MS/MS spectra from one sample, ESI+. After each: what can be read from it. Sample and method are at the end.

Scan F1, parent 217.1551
83.0607=7% = C4H7N2+ loss of C6H14O3, 84.0448=26% = C4H6NO+ loss of C6H15NO2, 88.0762=5% = C4H10NO+ loss of C6H11NO2, 99.0442=20% = C5H7O2+ loss of C5H14N2O, 101.0601=7% = C5H9O2+ loss of C5H12N2O, 101.0712=3%, 102.0549=3%, 112.0760=3%, 116.0708=5% = C5H10NO2+ loss of C5H11NO, 117.0546=14% = C5H9O3+ loss of C5H12N2, 118.0865=17% = C5H12NO2+ loss of C5H9NO, 129.0661=26% = C5H9N2O2+ loss of C5H12O, 130.0502=100% = C5H8NO3+ loss of C5H13N, 147.0765=26% = C5H11N2O3+ loss of C5H10, 153.0549=4%, 171.1492=13% = C9H19N2O+ loss of CH2O2, 217.1548=29% = C10H21N2O3+ (precursor).
Interpretation: Ion C10H21N2O3+, likely [M+H]+ of C10H20N2O3; structure open. Class: Carboxylic acids and derivatives. Elutes at 1.5 min.

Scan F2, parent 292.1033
114.0915=33% = C6H12NO+ loss of C5H6O7, 126.0917=6% = C7H12NO+ loss of C4H6O7, 138.0915=11% = C8H12NO+ loss of C3H6O7, 140.0704=21% = C7H10NO2+ loss of C4H8O6, 142.0865=14% = C7H12NO2+ loss of C4H6O6, 154.0862=6% = C8H12NO2+ loss of C3H6O6, 158.0816=62% = C7H12NO3+ loss of C4H6O5, 166.0869=10% = C9H12NO2+ loss of C2H6O6, 171.0892=16%, 182.0817=28% = C9H12NO3+ loss of C2H6O5, 184.0971=33% = C9H14NO3+ loss of C2H4O5, 198.0761=11% = C9H12NO4+ loss of C2H6O4, 200.0920=26% = C9H14NO4+ loss of C2H4O4, 204.0870=13% = C8H14NO5+ loss of C3H4O3, 210.0764=14% = C10H12NO4+ loss of CH6O4, 218.1030=9% = C9H16NO5+ loss of C2H2O3, 228.0871=57% = C10H14NO5+ loss of CH2O2 + H2O, 246.0974=100% = C10H16NO6+ loss of CH2O2, 246.1339=10%, 256.0811=5% = C11H14NO6+ loss of 2 H2O, 274.0923=56% = C11H16NO7+ loss of H2O, 292.1017=16% = C11H18NO8+ (precursor).
Interpretation: The ion is C11H18NO8+. Elutes at 1.8 min.

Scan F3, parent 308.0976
84.0446=37% = C4H6NO+, 98.0602=17% = C5H8NO+, 116.0707=51% = C5H10NO2+ loss of C6H8O7, 130.0863=17% = C6H12NO2+ loss of C5H6O7, 138.0551=12% = C7H8NO2+ loss of C4H10O7, 158.0815=34% = C7H12NO3+ loss of C4H6O6, 166.0502=19% = C8H8NO3+ loss of C3H10O6, 170.0814=20% = C8H12NO3+ loss of C3H6O6, 174.0763=13% = C7H12NO4+ loss of C4H6O5, 186.0762=29% = C8H12NO4+ loss of C3H6O5, 194.0452=17% = C9H8NO4+ loss of C2H10O5, 198.0762=23% = C9H12NO4+ loss of C2H6O5, 199.0841=27% = C9H13NO4+•, 212.0554=21% = C9H10NO5+ loss of C2H8O4, 216.0873=15% = C9H14NO5+ loss of C2H4O4, 226.0714=24% = C10H12NO5+ loss of CH6O4, 228.0872=31% = C10H14NO5+ loss of CH4O4, 244.0818=27% = C10H14NO6+ loss of CH2O2 + H2O, 254.0661=24% = C11H12NO6+ loss of 3 H2O, 272.0767=56% = C11H14NO7+ loss of 2 H2O, 290.0869=100% = C11H16NO8+ loss of H2O, 308.0967=61% = C11H18NO9+ (precursor).
Interpretation: The ion is C11H18NO9+. Elutes at 1.7 min.

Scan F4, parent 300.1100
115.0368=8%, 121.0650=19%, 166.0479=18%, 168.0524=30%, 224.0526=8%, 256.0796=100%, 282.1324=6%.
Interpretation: Not annotated. Elutes at 2.2 min.

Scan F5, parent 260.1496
86.0967=11% = C5H12N+ loss of C7H10O5, 99.0440=3%, 111.0442=2%, 116.0707=6% = C5H10NO2+ loss of C7H12O3, 117.0549=3%, 127.0628=2%, 128.0707=11% = C6H10NO2+ loss of C6H12O3, 132.1017=2%, 140.0708=3%, 145.0734=3%, 146.0810=2%, 196.1335=16% = C11H18NO2+ loss of CH2O2 + H2O, 214.1440=100% = C11H20NO3+ loss of CH2O2, 242.1390=5% = C12H20NO4+ loss of H2O, 260.1494=28% = C12H22NO5+ (precursor).
Interpretation: Ion C12H22NO5+, likely [M+H]+ of C12H21NO5; structure open. Class: Carboxylic acids and derivatives. Elutes at 2.1 min.

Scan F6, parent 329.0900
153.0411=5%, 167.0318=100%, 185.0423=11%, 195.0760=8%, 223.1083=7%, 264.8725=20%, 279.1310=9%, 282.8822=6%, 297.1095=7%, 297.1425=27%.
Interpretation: No annotation. Elutes at 1.3 min.

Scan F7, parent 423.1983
86.0968=25% = C5H12N+, 96.0444=4% = C5H6NO+, 97.0288=2%, 112.0401=2%, 143.9331=2%, 148.0606=3%, 164.1075=29% = C10H14NO+, 176.0632=2%, 194.1175=3%, 196.1334=10% = C11H18NO2+, 212.1282=11% = C11H18NO3+, 226.0718=4% = C10H12NO5+ loss of C7H19NO5, 230.1396=19% = C11H20NO4+ loss of C6H11NO6, 261.1453=10% = C11H21N2O5+ loss of C6H10O5, 305.2628=2%, 321.1451=3%, 339.1557=100% = C16H23N2O6+ loss of CH8O4, 351.1571=4%, 369.1656=14% = C17H25N2O7+ loss of 3 H2O, 387.1765=45% = C17H27N2O8+ loss of 2 H2O, 405.1901=16%, 423.1996=4% = C17H31N2O10+ (precursor).
Interpretation: Ion C17H31N2O10+, likely [M+H]+ of C17H30N2O10; structure open. Elutes at 1.6 min.
Possible structures for C17H30N2O10 [M+H]+ (probability): CC(C)CC(NCC(=O)C(O)C(O)C(O)CO)C(=O)NC(CCC(=O)O)C(=O)O (in silico), p=0.14 | N-Fructosyl isoleucylglutamate, CCC(C)C(NCC1(O)OCC(O)C(O)C1O)C(=O)NC(CCC(=O)O)C(=O)O, p=0.05 | CCC(C)C(NCC(=O)C(O)C(O)C(O)CO)C(=O)NC(CCC(=O)O)C(=O)O (in silico), p=0.03 | not listed, p=0.78

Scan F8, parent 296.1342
85.0287=13% = C4H5O2+, 86.0603=2%, 97.0286=8% = C5H5O2+ loss of C6H17NO6, 98.0605=16% = C5H8NO+ loss of C6H14O7, 99.0442=2%, 102.0552=3%, 116.0708=52% = C5H10NO2+ loss of C6H12O6, 127.0390=3%, 130.0865=16% = C6H12NO2+ loss of C5H10O6, 134.0813=100% = C5H12NO3+ loss of C6H10O5, 158.0814=27% = C7H12NO3+ loss of C4H10O5, 170.0811=3%, 176.0920=27% = C7H14NO4+ loss of C4H8O4, 200.0923=8% = C9H14NO4+ loss of C2H8O4, 212.0911=2%, 260.1134=22% = C11H18NO6+ loss of 2 H2O, 278.1221=6% = C11H20NO7+ loss of H2O.
Interpretation: Ion C11H22NO8+, likely [M+H]+ of C11H21NO8; structure open. Elutes at 1.5 min.

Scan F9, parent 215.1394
116.0708=100% = C5H10NO2+ loss of C5H9NO, 197.0928=15%, 215.1387=15% = C10H19N2O3+ (precursor).
Interpretation: Ion C10H19N2O3+, likely [M+H]+ of C10H18N2O3; structure open. Elutes at 1.7 min.

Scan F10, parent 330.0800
76.0505=2%, 80.0916=3%, 84.0447=4%, 93.0039=2%, 114.8418=2%, 136.0622=15%, 177.1125=3%, 191.9048=3%, 194.0428=13% = C7H9NNaO4+ loss of C4H8O5, 196.0586=11% = C7H11NNaO4+ loss of C4H6O5, 198.0728=3%, 224.0535=17% = C8H11NNaO5+ loss of C3H6O4, 228.0851=15% = C8H15NNaO5+ loss of C3H2O4, 238.0677=4%, 268.0793=100% = C10H15NNaO6+ loss of CH2O3, 286.0896=37% = C10H17NNaO7+ loss of CO2, 312.0687=11% = C11H15NNaO8+ loss of H2O, 312.1059=3%, 320.3215=3%, 330.0812=19% = C11H17NNaO9+ (precursor).
Interpretation: Ion C11H17NNaO9+, likely [M+Na]+ of C11H17NO9; structure open. Elutes at 1.4 min.

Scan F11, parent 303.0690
111.0429=19%, 129.0541=8% = C6H9O3+ loss of C4H7NaO6, 154.9938=7%, 169.0466=10% = C6H10NaO4+ loss of C4H6O5, 196.9519=8%, 215.0154=13% = C6H8NaO7+ loss of C4H8O2, 241.0694=68% = C9H14NaO6+ loss of CH2O3, 250.7193=8%, 271.0781=11%, 285.0587=100% = C10H14NaO8+ loss of H2O, 285.1077=8%, 303.0695=34% = C10H16NaO9+ (precursor).
Interpretation: Ion C10H16NaO9+, likely [M+Na]+ of C10H16O9; structure open. Elutes at 1.6 min.

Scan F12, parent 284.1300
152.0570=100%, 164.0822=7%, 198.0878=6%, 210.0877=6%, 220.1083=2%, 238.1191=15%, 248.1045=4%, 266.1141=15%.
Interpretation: No annotation. Elutes at 1.3 min.

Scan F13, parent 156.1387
82.0654=7% = C5H8N+ loss of C4H10O, 84.0446=1% = C4H6NO+ loss of C5H12, 84.0811=2% = C5H10N+ loss of C4H8O, 85.0889=17%, 86.0602=1% = C4H8NO+ loss of C5H10, 86.0968=7% = C5H12N+ loss of C4H6O, 88.0760=25% = C4H10NO+ loss of C5H8, 96.0809=5% = C6H10N+ loss of C3H8O, 100.0760=13% = C5H10NO+ loss of C4H8, 110.0603=4%, 111.0441=2%, 114.0917=3% = C6H12NO+ loss of C3H6, 121.1010=1% = C9H13+ loss of H2O + NH3, 124.0397=2%, 128.0341=4%, 128.0704=1%, 128.1437=6% = C8H18N+ loss of CO, 132.9589=1%, 136.1121=5%, 138.0553=1%, 138.1278=16% = C9H16N+ loss of H2O, 156.1387=100% = C9H18NO+ (precursor).
Interpretation: The ion is C9H18NO+. Elutes at 1.4 min.

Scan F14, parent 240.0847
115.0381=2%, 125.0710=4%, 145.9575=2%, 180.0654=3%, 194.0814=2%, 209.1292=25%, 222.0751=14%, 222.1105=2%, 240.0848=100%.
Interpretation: No annotation. Elutes at 1.7 min.

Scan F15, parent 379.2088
150.0918=30% = C9H12NO+, 180.1021=5% = C10H14NO2+ loss of C6H17NO6, 182.1178=16% = C10H16NO2+ loss of C6H15NO6, 196.0970=14% = C10H14NO3+ loss of C6H17NO5, 198.1127=13% = C10H16NO3+ loss of C6H15NO5, 216.1229=18% = C10H18NO4+ loss of C6H13NO4, 217.1552=17% = C10H21N2O3+ loss of C6H10O5, 249.1600=10% = C14H21N2O2+ loss of C2H10O6, 295.1652=100% = C15H23N2O4+ loss of CH8O4, 297.1809=2%, 307.1653=5% = C16H23N2O4+ loss of H8O4, 325.1765=21% = C16H25N2O5+ loss of 3 H2O, 343.1874=42% = C16H27N2O6+ loss of 2 H2O, 361.1982=20% = C16H29N2O7+ loss of H2O, 379.2052=2% = C16H31N2O8+ (precursor).
Interpretation: Ion C16H31N2O8+, likely [M+H]+ of C16H30N2O8; structure open. Elutes at 1.9 min.
Possible structures for C16H30N2O8 [M+H]+ (probability): CC(C)C(NC(=O)C(NCC(=O)C(O)C(O)C(O)CO)C(C)C)C(=O)O (in silico), p=0.15 | CC(C)C(NC(=O)C(NCC1(O)OCC(O)C(O)C1O)C(C)C)C(=O)O (in silico), p=0.04 | not listed, p=0.81

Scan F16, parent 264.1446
85.0284=6% = C4H5O2+ loss of C7H17NO4, 88.0395=14% = C3H6NO2+ loss of C8H16O4, 98.0967=30% = C6H12N+ loss of C5H10O6, 103.0393=6% = C4H7O3+ loss of C7H15NO3, 116.0709=9% = C5H10NO2+ loss of C6H12O4, 116.1072=35% = C6H14NO+ loss of C5H8O5, 140.0701=5% = C7H10NO2+ loss of C4H12O4, 144.1024=100% = C7H14NO2+ loss of C4H8O4, 154.0864=23% = C8H12NO2+ loss of C3H10O4, 168.0656=7% = C8H10NO3+ loss of C3H12O3, 182.0818=22% = C9H12NO3+ loss of C2H10O3, 186.0763=7% = C8H12NO4+ loss of C3H10O2, 200.0925=38% = C9H14NO4+ loss of C2H8O2, 200.1284=18% = C10H18NO3+ loss of CH2O2 + H2O, 210.0760=10%, 213.0381=5%, 218.1019=8% = C9H16NO5+ loss of C2H6O, 228.0877=5%, 246.1334=18% = C11H20NO5+ loss of H2O.
Interpretation: Ion C11H22NO6+, likely [M+H]+ of C11H21NO6; structure open. Class: Carboxylic acids and derivatives. Elutes at 1.7 min.

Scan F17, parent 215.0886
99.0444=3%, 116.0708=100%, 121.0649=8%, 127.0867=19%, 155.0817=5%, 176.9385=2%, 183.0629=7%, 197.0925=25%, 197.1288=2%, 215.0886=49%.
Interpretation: No confident match or formula. Elutes at 2.0 min.

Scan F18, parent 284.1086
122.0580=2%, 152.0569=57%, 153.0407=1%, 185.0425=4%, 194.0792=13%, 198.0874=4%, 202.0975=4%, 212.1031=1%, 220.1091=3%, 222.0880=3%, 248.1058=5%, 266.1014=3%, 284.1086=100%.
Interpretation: No annotation. Elutes at 1.8 min.

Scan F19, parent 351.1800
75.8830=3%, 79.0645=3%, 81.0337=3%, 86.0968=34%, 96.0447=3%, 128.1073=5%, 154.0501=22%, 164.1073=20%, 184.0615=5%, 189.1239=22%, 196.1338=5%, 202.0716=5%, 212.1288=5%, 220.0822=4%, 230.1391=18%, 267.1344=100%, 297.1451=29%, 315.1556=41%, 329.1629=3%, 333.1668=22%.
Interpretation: Not annotated. Elutes at 1.5 min.

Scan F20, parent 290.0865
84.0447=3% = C4H6NO+, 126.0551=2% = C6H8NO2+ loss of C5H8O6, 138.0551=4% = C7H8NO2+ loss of C4H8O6, 156.0659=4% = C7H10NO3+ loss of C4H6O5, 166.0504=2% = C8H8NO3+ loss of C3H8O5, 168.0656=3% = C8H10NO3+ loss of C3H6O5, 182.0444=3% = C8H8NO4+ loss of C3H8O4, 184.0611=4% = C8H10NO4+ loss of C3H6O4, 186.0769=2% = C8H12NO4+ loss of C3H4O4, 192.9110=3%, 194.0451=3% = C9H8NO4+ loss of C2H8O4, 198.0760=3% = C9H12NO4+ loss of C2H4O4, 212.0561=4% = C9H10NO5+ loss of C2H6O3, 216.0874=7% = C9H14NO5+ loss of C2H2O3, 224.0565=2% = C10H10NO5+ loss of CH6O3, 226.0717=5% = C10H12NO5+ loss of CH2O2 + H2O, 228.0872=13% = C10H14NO5+ loss of CH2O3, 244.0820=13% = C10H14NO6+ loss of CH2O2, 248.9008=3%, 266.9112=2%, 272.0761=2% = C11H14NO7+ loss of H2O, 290.0862=100% = C11H16NO8+ (precursor).
Interpretation: Ion formula probably C11H16NO8+. Elutes at 1.4 min.

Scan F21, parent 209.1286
87.0443=71% = C4H7O2+ loss of C7H10N2, 96.0446=5% = C5H6NO+ loss of C6H11NO, 114.0921=2%, 123.0919=71% = C7H11N2+ loss of C4H6O2, 136.1001=2%, 137.1074=3% = C8H13N2+ loss of C3H4O2, 163.0861=5% = C9H11N2O+ loss of C2H6O, 165.1023=5% = C9H13N2O+ loss of C2H4O, 191.0008=2%, 191.0491=2%, 209.1287=100% = C11H17N2O2+ (precursor).
Interpretation: The ion is C11H17N2O2+. Elutes at 1.3 min.
Possible structures for C11H17N2O2 [M]+ (probability): CC(=O)OCC[n+]1ccc(N(C)C)cc1 (in silico), p=0.13 | CN(C)c1cc[n+](CCCC(=O)O)cc1 (in silico), p=0.03 | not listed, p=0.84

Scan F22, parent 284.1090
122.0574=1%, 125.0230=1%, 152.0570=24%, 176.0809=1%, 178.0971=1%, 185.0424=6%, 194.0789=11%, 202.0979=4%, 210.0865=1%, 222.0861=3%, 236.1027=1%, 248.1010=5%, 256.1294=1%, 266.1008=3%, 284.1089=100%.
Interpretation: Unknown. Elutes at 1.9 min.

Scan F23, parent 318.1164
122.0214=8% = C4H5NNaO2+ loss of C7H16O6, 143.0318=22% = C4H8NaO4+ loss of C7H13NO4, 154.0477=10% = C5H9NNaO3+ loss of C6H12O5, 156.0636=4%, 198.0740=100% = C7H13NNaO4+ loss of C4H8O4, 274.0896=5% = C9H17NNaO7+ loss of C2H4O, 318.1164=69% = C11H21NNaO8+ (precursor).
Interpretation: Ion C11H21NNaO8+, likely [M+Na]+ of C11H21NO8; structure open. Elutes at 1.5 min.

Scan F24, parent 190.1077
84.0811=34% = C5H10N+ loss of C3H6O4, 84.9600=13%, 85.0651=41% = C5H9O+ loss of C3H7NO3, 88.0762=5% = C4H10NO+ loss of C4H6O3, 102.0915=54% = C5H12NO+ loss of C3H4O3, 116.0709=13% = C5H10NO2+ loss of C3H6O2, 130.0865=2%, 143.9966=3%, 144.1022=100% = C7H14NO2+ loss of CH2O2, 148.0969=28% = C6H14NO3+ loss of C2H2O, 166.9876=3%, 172.0969=2%, 190.1074=8% = C8H16NO4+ (precursor).
Interpretation: The ion is C8H16NO4+. Elutes at 1.9 min.

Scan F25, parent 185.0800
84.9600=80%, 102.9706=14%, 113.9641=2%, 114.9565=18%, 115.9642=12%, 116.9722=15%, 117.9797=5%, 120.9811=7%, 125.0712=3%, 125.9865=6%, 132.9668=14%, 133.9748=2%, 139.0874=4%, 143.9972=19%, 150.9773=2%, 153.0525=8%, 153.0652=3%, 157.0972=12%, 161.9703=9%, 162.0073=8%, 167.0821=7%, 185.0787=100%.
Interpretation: No annotation. Elutes at 1.3 min.

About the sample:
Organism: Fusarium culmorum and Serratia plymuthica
Acquired on: Q-Exactive
Preparation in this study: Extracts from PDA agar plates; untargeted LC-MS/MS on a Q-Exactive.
Sample: medium: PDA agar; treatment: co-culture interaction zone
Data set: Fusarium - Serratia Interaction
